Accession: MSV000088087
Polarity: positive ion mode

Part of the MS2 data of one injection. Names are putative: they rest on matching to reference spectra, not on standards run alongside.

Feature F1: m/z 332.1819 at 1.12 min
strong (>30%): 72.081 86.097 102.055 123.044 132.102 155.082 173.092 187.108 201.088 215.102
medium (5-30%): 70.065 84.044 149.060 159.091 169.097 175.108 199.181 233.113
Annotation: Likely formula C14H25N3O6 ([M+H]+, ion C14H26N3O6+).
Peak assignments: 70.065 C4H8N+; 72.081 C4H10N+; 84.044 C4H6NO+; 86.097 C5H12N+; 102.055 C4H8NO2+; 123.044 C7H7O2+; 132.102 C6H14NO2+; 149.060 C9H9O2+; 155.082 C7H11N2O2+; 159.091 C10H11N2+; 169.097 C8H13N2O2+; 173.092 C7H13N2O3+; 175.108 C7H15N2O3+; 187.108 C8H15N2O3+; 199.181 C11H23N2O+; 201.088 C8H13N2O4+; 215.102 C9H15N2O4+; 233.113 C9H17N2O5+ loss of C5H9NO

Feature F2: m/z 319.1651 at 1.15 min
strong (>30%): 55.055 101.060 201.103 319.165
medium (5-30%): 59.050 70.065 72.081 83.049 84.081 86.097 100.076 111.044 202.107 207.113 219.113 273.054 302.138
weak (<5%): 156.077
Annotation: Ion formula probably C17H23N2O4+. This ion alone may not settle the call.
Peak assignments: 55.055 C4H7+; 59.050 C3H7O+; 70.065 C4H8N+; 72.081 C4H10N+; 83.049 C5H7O+; 84.081 C5H10N+; 86.097 C5H12N+; 100.076 C5H10NO+; 101.060 C5H9O2+; 111.044 C6H7O2+; 201.103 C12H13N2O+; 207.113 C11H15N2O2+; 219.113 C12H15N2O2+; 319.165 C17H23N2O4+ precursor

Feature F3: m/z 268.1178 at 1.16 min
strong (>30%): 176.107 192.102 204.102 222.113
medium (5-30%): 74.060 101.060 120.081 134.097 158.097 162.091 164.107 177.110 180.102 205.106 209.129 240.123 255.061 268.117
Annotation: The ion is C13H18NO5+.
Peak assignments: 74.060 C3H8NO+; 101.060 C5H9O2+; 120.081 C8H10N+; 134.097 C9H12N+; 158.097 C11H12N+; 162.091 C10H12NO+; 164.107 C10H14NO+; 176.107 C11H14NO+ loss of C2H4O4; 180.102 C10H14NO2+ loss of C3H4O3; 192.102 C11H14NO2+ loss of C2H4O3; 204.102 C12H14NO2+ loss of CH2O2 + H2O; 222.113 C12H16NO3+ loss of CH2O2; 240.123 C12H18NO4+ loss of CO; 268.117 C13H18NO5+ precursor

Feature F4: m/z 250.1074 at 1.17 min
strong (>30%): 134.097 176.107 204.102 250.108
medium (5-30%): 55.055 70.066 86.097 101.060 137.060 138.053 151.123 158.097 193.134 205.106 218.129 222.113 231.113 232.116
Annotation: The ion is C13H16NO4+.
Peak assignments: 55.055 C4H7+; 70.066 C4H8N+; 86.097 C5H12N+; 101.060 C5H9O2+; 134.097 C9H12N+; 137.060 C8H9O2+; 158.097 C11H12N+ loss of C2H4O4; 176.107 C11H14NO+ loss of C2H2O3; 204.102 C12H14NO2+ loss of CH2O2; 222.113 C12H16NO3+ loss of CO; 250.108 C13H16NO4+ precursor

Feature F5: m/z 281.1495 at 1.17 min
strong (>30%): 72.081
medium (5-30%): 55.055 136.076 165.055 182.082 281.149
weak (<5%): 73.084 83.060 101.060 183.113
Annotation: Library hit: Val-Tyr; C14H20N2O4; [M+H]+; CC(C)C(N)C(=O)NC(Cc1ccc(O)cc1)C(=O)O. Class: Organic acids and derivatives > Carboxylic acids and derivatives.
Peak assignments: 55.055 C4H7+; 72.081 C4H10N+ valine immonium; 136.076 C8H10NO+ tyrosine immonium; 165.055 C9H9O3+ from *C(Cc1ccc(O)cc1)C(=O)O; 182.082 C9H12NO3+ from *NC(Cc1ccc(O)cc1)C(=O)O; 281.149 C14H21N2O4+ precursor
